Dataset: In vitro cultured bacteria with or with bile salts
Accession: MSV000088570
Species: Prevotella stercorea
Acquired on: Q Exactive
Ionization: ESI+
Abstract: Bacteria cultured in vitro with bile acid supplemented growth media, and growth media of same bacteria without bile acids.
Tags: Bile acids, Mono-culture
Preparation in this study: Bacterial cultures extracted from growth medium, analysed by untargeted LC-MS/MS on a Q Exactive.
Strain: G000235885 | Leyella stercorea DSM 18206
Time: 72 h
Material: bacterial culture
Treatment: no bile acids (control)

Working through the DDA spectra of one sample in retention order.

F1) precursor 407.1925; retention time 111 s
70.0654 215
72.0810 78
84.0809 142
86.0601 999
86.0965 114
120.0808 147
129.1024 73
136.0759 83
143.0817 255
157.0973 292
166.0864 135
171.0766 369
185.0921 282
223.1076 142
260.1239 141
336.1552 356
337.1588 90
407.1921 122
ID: Ion C19H27N4O6+, likely [M+H]+ of C19H26N4O6; structure open.
Chance of each structure for C19H26N4O6 [M+H]+: CC(N)C(=O)N1CC(O)CC1C(=O)NCC(=O)NC(Cc1ccccc1)C(=O)O (in silico), p=0.16; none of these, p=0.84
Peak assignments: 70.0654 C4H8N+; 72.0810 C4H10N+; 84.0809 C5H10N+; 86.0601 C4H8NO+; 86.0965 C5H12N+; 120.0808 C8H10N+; 129.1024 C6H13N2O+; 136.0759 C8H10NO+; 143.0817 C6H11N2O2+; 157.0973 C7H13N2O2+; 166.0864 C9H12NO2+; 171.0766 C7H11N2O3+; 185.0921 C8H13N2O3+; 223.1076 C11H15N2O3+; 260.1239 C10H18N3O5+; 336.1552 C16H22N3O5+; 407.1921 C19H27N4O6+ precursor

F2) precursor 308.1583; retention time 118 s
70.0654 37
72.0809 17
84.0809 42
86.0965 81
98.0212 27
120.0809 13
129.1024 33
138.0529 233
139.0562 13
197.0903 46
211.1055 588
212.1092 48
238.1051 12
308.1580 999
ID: Ion C13H23N3NaO4+, likely [M+Na]+ of C13H23N3O4; structure open.
Peak assignments: 70.0654 C4H8N+; 84.0809 C5H10N+; 86.0965 C5H12N+; 98.0212 C2H5NNaO2+; 129.1024 C6H13N2O+; 138.0529 C5H9NNaO2+; 197.0903 C7H14N2NaO3+; 211.1055 C8H16N2NaO3+; 308.1580 C13H23N3NaO4+ precursor

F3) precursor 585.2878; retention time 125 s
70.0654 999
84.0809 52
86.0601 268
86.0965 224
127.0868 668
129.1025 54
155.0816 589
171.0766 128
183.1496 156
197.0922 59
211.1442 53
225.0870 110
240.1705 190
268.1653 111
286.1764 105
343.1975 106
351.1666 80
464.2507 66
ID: Ion C25H41N6O10+, likely [M+H]+ of C25H40N6O10; structure open. Likely class: Polypeptides.
Peak assignments: 70.0654 C4H8N+; 84.0809 C5H10N+; 86.0601 C4H8NO+; 86.0965 C5H12N+; 127.0868 C6H11N2O+; 129.1025 C6H13N2O+; 155.0816 C7H11N2O2+; 171.0766 C7H11N2O3+; 183.1496 C10H19N2O+; 197.0922 C9H13N2O3+; 211.1442 C11H19N2O2+; 225.0870 C10H13N2O4+; 240.1705 C12H22N3O2+; 268.1653 C13H22N3O3+; 286.1764 C13H24N3O4+

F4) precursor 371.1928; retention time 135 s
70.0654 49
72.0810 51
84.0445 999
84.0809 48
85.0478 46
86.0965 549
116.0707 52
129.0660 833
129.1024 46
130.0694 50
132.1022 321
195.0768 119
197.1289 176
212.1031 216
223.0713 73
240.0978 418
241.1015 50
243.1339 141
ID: Ion C16H27N4O6+, likely [M+H]+ of C16H26N4O6; structure open.
Chance of each structure for C16H26N4O6 [M+H]+: CC(C)CC(NC(=O)C(CCC(N)=O)NC(=O)C1CCC(=O)N1)C(=O)O (in silico), p=0.09; CCC(C)C(NC(=O)C(CCC(N)=O)NC(=O)C1CCC(=O)N1)C(=O)O (in silico), p=0.03; none of these, p=0.88
Peak assignments: 70.0654 C4H8N+; 72.0810 C4H10N+; 84.0445 C4H6NO+; 84.0809 C5H10N+; 86.0965 C5H12N+; 116.0707 C5H10NO2+; 129.0660 C5H9N2O2+; 129.1024 C6H13N2O+; 132.1022 C6H14NO2+; 195.0768 C9H11N2O3+; 197.1289 C10H17N2O2+; 212.1031 C9H14N3O3+; 223.0713 C10H11N2O4+; 240.0978 C10H14N3O4+; 243.1339 C11H19N2O4+

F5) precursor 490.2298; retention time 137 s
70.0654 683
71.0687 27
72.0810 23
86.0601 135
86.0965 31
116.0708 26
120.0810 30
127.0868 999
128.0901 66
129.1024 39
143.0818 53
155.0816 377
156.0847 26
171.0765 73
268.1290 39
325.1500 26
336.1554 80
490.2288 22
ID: Ion C23H32N5O7+, likely [M+H]+ of C23H31N5O7; structure open. Likely class: Polypeptides.
Chance of each structure for C23H31N5O7 [M+H]+: NCC(=O)N1CCCC1C(=O)N1CC(O)CC1C(=O)NCC(=O)NC(Cc1ccccc1)C(=O)O (in silico), p=0.21; none of these, p=0.79
Peak assignments: 70.0654 C4H8N+; 86.0601 C4H8NO+; 127.0868 C6H11N2O+; 143.0818 C6H11N2O2+; 155.0816 C7H11N2O2+; 171.0765 C7H11N2O3+; 336.1554 C16H22N3O5+; 490.2288 C23H32N5O7+ precursor

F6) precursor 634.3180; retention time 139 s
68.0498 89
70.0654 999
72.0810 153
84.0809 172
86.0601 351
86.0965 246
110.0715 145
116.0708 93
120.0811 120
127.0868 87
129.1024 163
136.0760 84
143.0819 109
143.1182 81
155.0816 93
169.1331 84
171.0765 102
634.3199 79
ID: Ion C27H45N7NaO9+, likely [M+Na]+ of C27H45N7O9; structure open. Likely class: Polypeptides. This ion alone may not settle the call.
Peak assignments: 68.0498 C4H6N+; 70.0654 C4H8N+; 72.0810 C4H10N+; 84.0809 C5H10N+; 86.0601 C4H8NO+; 86.0965 C5H12N+; 110.0715 C5H8N3+; 116.0708 C5H10NO2+; 120.0811 C8H10N+; 127.0868 C6H11N2O+; 129.1024 C6H13N2O+; 136.0760 C8H10NO+; 143.0819 C6H11N2O2+; 143.1182 C7H15N2O+; 155.0816 C7H11N2O2+; 169.1331 C9H17N2O+; 171.0765 C7H11N2O3+; 634.3199 C27H45N7NaO9+ precursor

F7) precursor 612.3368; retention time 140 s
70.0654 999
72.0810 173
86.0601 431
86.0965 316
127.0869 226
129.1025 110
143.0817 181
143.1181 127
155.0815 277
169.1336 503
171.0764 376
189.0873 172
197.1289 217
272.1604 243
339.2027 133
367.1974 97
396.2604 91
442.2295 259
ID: Ion C27H46N7O9+, likely [M+H]+ of C27H45N7O9; structure open. Likely class: Polypeptides.
Peak assignments: 70.0654 C4H8N+; 72.0810 C4H10N+; 86.0601 C4H8NO+; 86.0965 C5H12N+; 127.0869 C6H11N2O+; 129.1025 C6H13N2O+; 143.0817 C6H11N2O2+; 143.1181 C7H15N2O+; 155.0815 C7H11N2O2+; 169.1336 C9H17N2O+; 171.0764 C7H11N2O3+; 189.0873 C7H13N2O4+; 197.1289 C10H17N2O2+; 272.1604 C12H22N3O4+; 442.2295 C19H32N5O7+

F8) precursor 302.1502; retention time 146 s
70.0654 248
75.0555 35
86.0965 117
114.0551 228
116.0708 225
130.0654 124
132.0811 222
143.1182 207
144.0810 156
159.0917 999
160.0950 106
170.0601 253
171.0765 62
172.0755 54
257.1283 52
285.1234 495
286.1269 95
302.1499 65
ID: C16H19N3O3, [M+H]+: trp-pro or an isomer (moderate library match). NC(Cc1c[nH]c2ccccc12)C(=O)N1CCCC1C(=O)O. Belongs to Carboxylic acids and derivatives.
Peak assignments: 132.0811 C9H10N+; 144.0810 C10H10N+; 159.0917 C10H11N2+; 170.0601 C11H8NO+; 257.1283 C15H17N2O2+; 285.1234 C16H17N2O3+; 302.1499 C16H20N3O3+ precursor

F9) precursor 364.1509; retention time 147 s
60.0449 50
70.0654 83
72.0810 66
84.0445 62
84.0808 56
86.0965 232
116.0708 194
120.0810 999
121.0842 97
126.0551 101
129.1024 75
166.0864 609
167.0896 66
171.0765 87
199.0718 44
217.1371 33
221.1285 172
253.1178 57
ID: The ion is C17H22N3O6+.
Chance of each structure for C17H23N3O7 [M+H-H2O]+: Glu-Ser-Phe, NC(CCC(=O)O)C(=O)NC(CO)C(=O)NC(Cc1ccccc1)C(=O)O, p=0.30; none of these, p=0.70
Peak assignments: 60.0449 C2H6NO+; 70.0654 C4H8N+; 72.0810 C4H10N+; 84.0445 C4H6NO+; 84.0808 C5H10N+; 86.0965 C5H12N+; 116.0708 C5H10NO2+; 120.0810 C8H10N+; 126.0551 C6H8NO2+; 129.1024 C6H13N2O+; 166.0864 C9H12NO2+; 171.0765 C7H11N2O3+; 199.0718 C8H11N2O4+; 221.1285 C12H17N2O2+; 253.1178 C12H17N2O4+

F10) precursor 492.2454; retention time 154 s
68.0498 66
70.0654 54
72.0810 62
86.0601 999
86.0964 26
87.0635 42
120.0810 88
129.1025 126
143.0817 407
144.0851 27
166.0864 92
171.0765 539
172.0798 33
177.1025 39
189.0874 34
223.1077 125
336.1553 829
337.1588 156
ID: Ion C23H34N5O7+, likely [M+H]+ of C23H33N5O7; structure open. Likely class: Carboxylic acids and derivatives.
Chance of each structure for C23H33N5O7 [M+H]+: CC(C)C(NC(=O)CN)C(=O)N1CC(O)CC1C(=O)NCC(=O)NC(Cc1ccccc1)C(=O)O (in silico), p=0.19; none of these, p=0.81
Peak assignments: 68.0498 C4H6N+; 70.0654 C4H8N+; 72.0810 C4H10N+; 86.0601 C4H8NO+; 120.0810 C8H10N+; 129.1025 C6H13N2O+; 143.0817 C6H11N2O2+; 166.0864 C9H12NO2+; 171.0765 C7H11N2O3+; 223.1077 C11H15N2O3+; 336.1553 C16H22N3O5+

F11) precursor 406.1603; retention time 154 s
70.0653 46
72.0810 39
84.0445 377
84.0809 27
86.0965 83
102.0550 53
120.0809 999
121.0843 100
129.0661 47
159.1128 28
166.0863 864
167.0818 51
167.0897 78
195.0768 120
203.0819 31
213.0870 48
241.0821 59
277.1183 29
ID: The ion is C19H24N3O7+. Likely class: Carboxylic acids and derivatives.
Peak assignments: 70.0653 C4H8N+; 84.0445 C4H6NO+; 86.0965 C5H12N+; 102.0550 C4H8NO2+; 120.0809 C8H10N+; 129.0661 C5H9N2O2+; 166.0863 C9H12NO2+; 167.0818 C8H11N2O2+; 195.0768 C9H11N2O3+; 213.0870 C9H13N2O4+; 241.0821 C10H13N2O5+

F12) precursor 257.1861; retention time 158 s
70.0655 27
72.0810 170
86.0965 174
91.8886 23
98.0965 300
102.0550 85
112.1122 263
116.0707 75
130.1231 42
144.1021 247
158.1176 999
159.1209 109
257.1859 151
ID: Ion C13H25N2O3+, likely [M+H]+ of C13H24N2O3; structure open. Likely class: Carboxylic acids and derivatives.
Chance of each structure for C13H24N2O3 [M+H]+: CC(C)CC(NC(C)C(=O)N1CCCC1)C(=O)O, p=0.45; none of these, p=0.55
Peak assignments: 72.0810 C4H10N+; 86.0965 C5H12N+; 98.0965 C6H12N+; 102.0550 C4H8NO2+; 112.1122 C7H14N+; 116.0707 C5H10NO2+; 130.1231 C7H16NO+; 144.1021 C7H14NO2+; 158.1176 C8H16NO2+; 257.1859 C13H25N2O3+ precursor

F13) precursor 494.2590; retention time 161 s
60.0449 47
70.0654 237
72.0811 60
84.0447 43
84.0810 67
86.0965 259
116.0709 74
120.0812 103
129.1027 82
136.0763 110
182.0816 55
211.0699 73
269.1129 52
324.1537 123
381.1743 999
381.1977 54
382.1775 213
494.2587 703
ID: Ion C21H37N5NaO7+, likely [M+Na]+ of C21H37N5O7; structure open. Likely class: Carboxylic acids and derivatives. This ion alone may not settle the call.
Peak assignments: 60.0449 C2H6NO+; 70.0654 C4H8N+; 72.0811 C4H10N+; 84.0447 C4H6NO+; 84.0810 C5H10N+; 86.0965 C5H12N+; 116.0709 C5H10NO2+; 120.0812 C8H10N+; 129.1027 C6H13N2O+; 136.0763 C8H10NO+; 182.0816 C9H12NO3+; 269.1129 C12H17N2O5+; 324.1537 C13H23N3NaO5+; 381.1743 C15H26N4NaO6+; 494.2587 C21H37N5NaO7+ precursor

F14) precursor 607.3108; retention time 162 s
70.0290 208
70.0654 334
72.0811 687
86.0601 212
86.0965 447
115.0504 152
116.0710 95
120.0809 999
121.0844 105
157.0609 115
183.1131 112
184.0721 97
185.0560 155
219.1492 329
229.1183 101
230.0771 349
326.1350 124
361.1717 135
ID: Ion C28H43N6O9+, likely [M+H]+ of C28H42N6O9; structure open.
Chance of each structure for C28H42N6O9 [M+H]+: CCC(C)C(NC(=O)C(CC(=O)O)NC(=O)C(CC(N)=O)NC(=O)C(NC(=O)C(N)Cc1ccccc1)C(C)C)C(=O)O (in silico), p=0.07; CC(C)CC(NC(=O)C(CC(=O)O)NC(=O)C(CC(N)=O)NC(=O)C(NC(=O)C(N)Cc1ccccc1)C(C)C)C(=O)O (in silico), p=0.04; none of these, p=0.89
Peak assignments: 70.0290 C3H4NO+; 70.0654 C4H8N+; 72.0811 C4H10N+; 86.0601 C4H8NO+; 86.0965 C5H12N+; 115.0504 C4H7N2O2+; 116.0710 C5H10NO2+; 120.0809 C8H10N+; 157.0609 C6H9N2O3+; 183.1131 C9H15N2O2+; 184.0721 C7H10N3O3+; 185.0560 C7H9N2O4+; 219.1492 C13H19N2O+; 229.1183 C10H17N2O4+; 230.0771 C8H12N3O5+; 326.1350 C14H20N3O6+; 361.1717 C14H25N4O7+

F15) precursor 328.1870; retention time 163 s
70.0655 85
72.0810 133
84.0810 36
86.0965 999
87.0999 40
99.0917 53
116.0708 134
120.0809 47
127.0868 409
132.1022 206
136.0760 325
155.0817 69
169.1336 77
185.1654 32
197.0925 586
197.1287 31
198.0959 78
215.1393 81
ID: Ion C15H26N3O5+, likely [M+H]+ of C15H25N3O5; structure open.
Chance of each structure for C15H25N3O5 [M+H]+: CCC(C)C(NC(=O)CC1N=C(O)C(C(C)C)N=C1O)C(=O)O (in silico), p=0.08; CC(C)CC(NC(=O)CC1N=C(O)C(C(C)C)N=C1O)C(=O)O (in silico), p=0.06; none of these, p=0.86
Peak assignments: 70.0655 C4H8N+; 72.0810 C4H10N+; 86.0965 C5H12N+; 99.0917 C5H11N2+; 116.0708 C5H10NO2+; 120.0809 C8H10N+; 127.0868 C6H11N2O+; 132.1022 C6H14NO2+; 136.0760 C8H10NO+; 155.0817 C7H11N2O2+; 169.1336 C9H17N2O+; 197.0925 C9H13N2O3+; 215.1393 C10H19N2O3+

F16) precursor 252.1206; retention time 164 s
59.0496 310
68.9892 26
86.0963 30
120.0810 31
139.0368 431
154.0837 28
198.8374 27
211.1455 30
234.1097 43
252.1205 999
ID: Ion C11H19NNaO4+, likely [M+Na]+ of C11H19NO4; structure open. Likely class: Carboxylic acids and derivatives.
Peak assignments: 59.0496 C3H7O+; 86.0963 C5H12N+; 120.0810 C8H10N+; 139.0368 C5H8NaO3+; 154.0837 C6H13NNaO2+; 234.1097 C11H17NNaO3+; 252.1205 C11H19NNaO4+ precursor

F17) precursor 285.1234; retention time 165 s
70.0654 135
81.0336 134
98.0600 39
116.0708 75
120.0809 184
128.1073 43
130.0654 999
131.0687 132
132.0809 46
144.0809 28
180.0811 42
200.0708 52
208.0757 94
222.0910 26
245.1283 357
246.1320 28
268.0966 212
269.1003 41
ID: Ion C16H17N2O3+, likely [M+H]+ of C16H16N2O3; structure open.
Peak assignments: 70.0654 C4H8N+; 81.0336 C5H5O+; 116.0708 C5H10NO2+; 120.0809 C8H10N+; 130.0654 C9H8N+; 132.0809 C9H10N+; 180.0811 C13H10N+; 200.0708 C12H10NO2+; 208.0757 C14H10NO+; 268.0966 C16H14NO3+

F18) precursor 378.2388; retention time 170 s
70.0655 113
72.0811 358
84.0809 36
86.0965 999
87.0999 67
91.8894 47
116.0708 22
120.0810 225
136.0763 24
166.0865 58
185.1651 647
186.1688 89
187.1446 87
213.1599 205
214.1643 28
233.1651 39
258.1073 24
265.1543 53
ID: Ion C20H32N3O4+, likely [M+H]+ of C20H31N3O4; structure open. Likely class: Polypeptides.
Chance of each structure for C20H31N3O4 [M+H]+: Ile-Val-Phe, CCC(C)C(N)C(=O)NC(C(=O)NC(Cc1ccccc1)C(=O)O)C(C)C, p=0.44; Leu-Val-Phe, CC(C)CC(N)C(=O)NC(C(=O)NC(Cc1ccccc1)C(=O)O)C(C)C, p=0.04; Val-Ile-Phe, CCC(C)C(NC(=O)C(N)C(C)C)C(=O)NC(Cc1ccccc1)C(=O)O, p=0.03; none of these, p=0.49
Peak assignments: 70.0655 C4H8N+; 72.0811 C4H10N+; 86.0965 C5H12N+; 120.0810 C8H10N+; 166.0865 C9H12NO2+; 185.1651 C10H21N2O+; 187.1446 C9H19N2O2+; 213.1599 C11H21N2O2+; 265.1543 C14H21N2O3+

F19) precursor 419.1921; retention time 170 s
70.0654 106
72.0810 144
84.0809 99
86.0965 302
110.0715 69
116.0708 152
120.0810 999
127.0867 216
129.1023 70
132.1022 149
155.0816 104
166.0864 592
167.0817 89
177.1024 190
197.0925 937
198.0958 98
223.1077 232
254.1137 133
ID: Ion C20H27N4O6+, likely [M+H]+ of C20H26N4O6; structure open.
Peak assignments: 70.0654 C4H8N+; 72.0810 C4H10N+; 84.0809 C5H10N+; 86.0965 C5H12N+; 110.0715 C5H8N3+; 116.0708 C5H10NO2+; 120.0810 C8H10N+; 127.0867 C6H11N2O+; 129.1023 C6H13N2O+; 132.1022 C6H14NO2+; 155.0816 C7H11N2O2+; 166.0864 C9H12NO2+; 167.0817 C8H11N2O2+; 177.1024 C10H13N2O+; 197.0925 C9H13N2O3+; 223.1077 C11H15N2O3+; 254.1137 C11H16N3O4+

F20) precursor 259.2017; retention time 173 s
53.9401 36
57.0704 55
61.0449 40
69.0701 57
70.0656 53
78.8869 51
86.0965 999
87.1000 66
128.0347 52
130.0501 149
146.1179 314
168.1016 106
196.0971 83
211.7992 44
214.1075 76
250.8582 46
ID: Ion C13H27N2O3+, likely [M+H]+ of C13H26N2O3; structure open. Likely class: Carboxylic acids and derivatives.
Peak assignments: 57.0704 C4H9+; 69.0701 C5H9+; 70.0656 C4H8N+; 86.0965 C5H12N+; 128.0347 C5H6NO3+; 130.0501 C5H8NO3+; 146.1179 C7H16NO2+

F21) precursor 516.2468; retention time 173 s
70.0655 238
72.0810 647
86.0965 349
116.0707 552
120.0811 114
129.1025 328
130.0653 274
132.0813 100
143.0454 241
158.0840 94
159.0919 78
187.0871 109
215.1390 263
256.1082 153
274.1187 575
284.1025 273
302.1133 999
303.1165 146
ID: Ion C25H34N5O7+, likely [M+H]+ of C25H33N5O7; structure open. Likely class: Polypeptides.
Chance of each structure for C25H33N5O7 [M+H]+: CC(C)C(NC(=O)C(Cc1c[nH]c2ccccc12)NC(=O)C(N)CC(=O)O)C(=O)N1CCCC1C(=O)O (in silico), p=0.22; none of these, p=0.78
Peak assignments: 70.0655 C4H8N+; 72.0810 C4H10N+; 86.0965 C5H12N+; 116.0707 C5H10NO2+; 120.0811 C8H10N+; 129.1025 C6H13N2O+; 130.0653 C9H8N+; 132.0813 C9H10N+; 143.0454 C5H7N2O3+; 159.0919 C10H11N2+; 187.0871 C11H11N2O+; 215.1390 C10H19N2O3+; 256.1082 C14H14N3O2+; 274.1187 C14H16N3O3+; 284.1025 C15H14N3O3+; 302.1133 C15H16N3O4+

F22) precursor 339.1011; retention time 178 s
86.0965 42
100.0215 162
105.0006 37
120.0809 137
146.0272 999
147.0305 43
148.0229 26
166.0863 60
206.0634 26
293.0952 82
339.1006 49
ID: Ion C15H19N2O5S+, likely [M+H]+ of C15H18N2O5S; structure open. Likely class: Carboxylic acids and derivatives.
Chance of each structure for C15H18N2O5S [M+H]+: CC1(C(=O)NC(Cc2ccccc2)C(=O)O)NC(C(=O)O)CS1 (in silico), p=0.19; O=C(O)C(Cc1ccccc1)NC(=O)C1CSCC(C(=O)O)N1 (in silico), p=0.03; none of these, p=0.78
Peak assignments: 86.0965 C5H12N+; 100.0215 C4H6NS+; 120.0809 C8H10N+; 146.0272 C5H8NO2S+; 166.0863 C9H12NO2+; 293.0952 C14H17N2O3S+; 339.1006 C15H19N2O5S+ precursor

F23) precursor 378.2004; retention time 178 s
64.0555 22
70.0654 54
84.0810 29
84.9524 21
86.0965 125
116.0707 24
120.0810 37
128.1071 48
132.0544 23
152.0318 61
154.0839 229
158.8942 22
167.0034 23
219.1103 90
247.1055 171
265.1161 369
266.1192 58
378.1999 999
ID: Ion C17H29N3NaO5+, likely [M+Na]+ of C17H29N3O5; structure open.
Chance of each structure for C17H29N3O5 [M+Na]+: CC(C)CC(NC(=O)C(CC(C)C)NC(=O)C1CCC(=O)N1)C(=O)O (in silico), p=0.05; CCC(C)C(NC(=O)C1CCC(=O)N1)C(=O)NC(CC(C)C)C(=O)O (in silico), p=0.04; CCC(C)C(NC(=O)C(NC(=O)C1CCC(=O)N1)C(C)CC)C(=O)O (in silico), p=0.03; CCC(C)C(NC(=O)C(CC(C)C)NC(=O)C1CCC(=O)N1)C(=O)O (in silico), p=0.03; none of these, p=0.85
Peak assignments: 70.0654 C4H8N+; 84.0810 C5H10N+; 86.0965 C5H12N+; 116.0707 C5H10NO2+; 120.0810 C8H10N+; 128.1071 C7H14NO+; 152.0318 C5H7NNaO3+; 154.0839 C6H13NNaO2+; 219.1103 C10H16N2NaO2+; 247.1055 C11H16N2NaO3+; 265.1161 C11H18N2NaO4+; 378.1999 C17H29N3NaO5+ precursor

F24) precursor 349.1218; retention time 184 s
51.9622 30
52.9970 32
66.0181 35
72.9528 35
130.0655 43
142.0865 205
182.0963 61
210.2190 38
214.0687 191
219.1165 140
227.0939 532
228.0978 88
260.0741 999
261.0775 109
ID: Formula C17H20N2O4S ([M+H]+), rings plus double bonds: 9. No structure assigned.
Peak assignments: 130.0655 C9H8N+; 142.0865 C7H12NO2+; 182.0963 C13H12N+; 214.0687 C13H12NS+; 227.0939 C14H13NO2+•; 260.0741 C14H14NO2S+

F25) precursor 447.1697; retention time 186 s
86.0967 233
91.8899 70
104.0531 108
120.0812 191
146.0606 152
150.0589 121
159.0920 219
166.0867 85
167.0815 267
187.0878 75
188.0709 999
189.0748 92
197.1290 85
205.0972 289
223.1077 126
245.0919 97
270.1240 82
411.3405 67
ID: Ion C21H27N4O5S+, likely [M+H]+ of C21H26N4O5S; structure open. Likely class: Carboxylic acids and derivatives.
Chance of each structure for C21H26N4O5S [M+H]+: CSCCC(NC(=O)C1CCC(=O)N1)C(=O)NC(Cc1c[nH]c2ccccc12)C(=O)O (in silico), p=0.22; none of these, p=0.78
Peak assignments: 86.0967 C5H12N+; 104.0531 C4H10NS+; 120.0812 C8H10N+; 146.0606 C9H8NO+; 150.0589 C5H12NO2S+; 159.0920 C10H11N2+; 166.0867 C9H12NO2+; 167.0815 C8H11N2O2+; 187.0878 C11H11N2O+; 188.0709 C11H10NO2+; 197.1290 C10H17N2O2+; 205.0972 C11H13N2O2+; 223.1077 C11H15N2O3+; 270.1240 C15H16N3O2+

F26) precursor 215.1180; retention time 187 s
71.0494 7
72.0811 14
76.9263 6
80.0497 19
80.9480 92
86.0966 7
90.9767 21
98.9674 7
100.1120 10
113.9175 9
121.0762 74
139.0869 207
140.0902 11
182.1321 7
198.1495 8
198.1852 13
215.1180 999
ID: Ion C13H15N2O+, likely [M+H]+ of C13H14N2O; structure open.
Peak assignments: 72.0811 C4H10N+; 80.0497 C5H6N+; 121.0762 C7H9N2+; 139.0869 C7H11N2O+; 215.1180 C13H15N2O+ precursor

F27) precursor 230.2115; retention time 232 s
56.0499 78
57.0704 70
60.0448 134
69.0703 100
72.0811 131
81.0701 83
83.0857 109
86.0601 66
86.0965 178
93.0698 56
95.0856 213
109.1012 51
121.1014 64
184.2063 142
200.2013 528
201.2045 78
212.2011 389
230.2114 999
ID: Ion C13H28NO2+, likely [M+H]+ of C13H27NO2; structure open.
Chance of each structure for C13H27NO2 [M+H]+: CCCCCCCCCCC(=O)C(N)CO (in silico), p=0.14; none of these, p=0.86
Peak assignments: 56.0499 C3H6N+; 57.0704 C4H9+; 60.0448 C2H6NO+; 69.0703 C5H9+; 72.0811 C4H10N+; 81.0701 C6H9+; 83.0857 C6H11+; 86.0601 C4H8NO+; 86.0965 C5H12N+; 93.0698 C7H9+; 95.0856 C7H11+; 109.1012 C8H13+; 121.1014 C9H13+; 184.2063 C12H26N+; 200.2013 C12H26NO+; 212.2011 C13H26NO+; 230.2114 C13H28NO2+ precursor

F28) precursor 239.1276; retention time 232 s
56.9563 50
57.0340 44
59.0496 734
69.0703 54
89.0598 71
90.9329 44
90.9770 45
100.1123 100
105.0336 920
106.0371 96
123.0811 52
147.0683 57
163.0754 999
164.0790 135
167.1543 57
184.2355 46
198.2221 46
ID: Ion C13H19O4+, likely [M+H]+ of C13H18O4; structure open. Likely class: Benzene and substituted derivatives.
Chance of each structure for C13H18O4 [M+H]+: 1-(1-hydroxypropan-2-yloxy)propan-2-yl benzoate, CC(CO)OCC(C)OC(=O)c1ccccc1, p=0.05; 3-(3-hydroxypropoxy)propyl benzoate, O=C(OCCCOCCCO)c1ccccc1, p=0.04; 1-(2-hydroxypropoxy)propan-2-yl benzoate, CC(O)COCC(C)OC(=O)c1ccccc1, p=0.03; none of these, p=0.88
Peak assignments: 57.0340 C3H5O+; 59.0496 C3H7O+; 69.0703 C5H9+; 89.0598 C4H9O2+; 105.0336 C7H5O+; 123.0811 C8H11O+; 163.0754 C10H11O2+

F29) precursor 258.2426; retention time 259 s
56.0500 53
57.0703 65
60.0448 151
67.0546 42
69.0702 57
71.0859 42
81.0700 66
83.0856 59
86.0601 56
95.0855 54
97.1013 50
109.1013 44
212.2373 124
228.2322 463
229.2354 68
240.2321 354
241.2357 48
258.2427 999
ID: The ion is C15H32NO2+.
Peak assignments: 56.0500 C3H6N+; 57.0703 C4H9+; 60.0448 C2H6NO+; 67.0546 C5H7+; 69.0702 C5H9+; 71.0859 C5H11+; 81.0700 C6H9+; 83.0856 C6H11+; 86.0601 C4H8NO+; 95.0855 C7H11+; 97.1013 C7H13+; 109.1013 C8H13+; 212.2373 C14H30N+; 228.2322 C14H30NO+; 240.2321 C15H30NO+; 258.2427 C15H32NO2+ precursor
